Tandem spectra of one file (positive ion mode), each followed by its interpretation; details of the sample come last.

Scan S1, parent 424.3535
83.078=1, 95.085=2, 109.104=1,
113.071=14 (C5H9N2O+), 114.073=2, 115.054=1,
130.096=8 (C5H12N3O+), 131.100=1, 141.066=22 (C6H9N2O2+),
142.072=1, 152.099=1, 158.092=56 (C6H12N3O2+),
159.093=3, 186.133=1, 299.256=1,
310.311=2, 396.363=1, 397.367=1,
409.338=1, 422.313=1, 422.399=1,
424.353=100 (precursor)
Call: Ion formula C24H46N3O3+; adduct and structure open. (p = 0.98). RT = 7.2 min

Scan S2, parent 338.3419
83.086=3 (C6H11+), 84.091=3, 95.086=5 (C7H11+),
97.100=7, 98.103=2, 107.085=2 (C8H11+),
111.080=2 (C7H11O+), 111.115=2, 121.100=2,
125.096=5 (C8H13O+), 125.133=3 (C9H17+), 135.117=3 (C10H15+),
142.125=2, 149.131=4, 212.198=2,
226.212=3, 254.243=3, 303.302=4,
304.313=2, 321.316=24 (C22H41O+ (NH3 lost)), 322.324=4,
338.342=100 (precursor)
Call: Ion formula C22H44NO+; adduct and structure open. Likely class: Fatty Acyls. (p = 0.99). RT = 8.2 min

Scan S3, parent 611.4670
135.083=4, 161.132=4 (C12H17+), 167.106=5 (C10H15O2+),
175.114=4, 205.193=5, 217.185=4,
221.138=4, 282.283=4, 295.188=6,
327.274=5, 411.365=7, 421.342=4,
423.362=100 (C30H47O+), 424.365=22, 425.369=13,
427.352=4, 442.300=4, 608.407=9,
608.463=5, 609.307=4, 609.391=7,
609.458=5
Call: Ion formula C39H63O5+; adduct and structure open. (p = 0.94). RT = 8.5 min

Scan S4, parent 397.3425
113.071=5 (C5H9N2O+), 114.055=36 (C5H8NO2+), 115.058=2,
131.081=100 (C5H11N2O2+), 132.084=5, 310.310=1,
397.343=98 (precursor)
Call: Tentative composition C23H45N2O3+. (p = 0.79). RT = 7.3 min
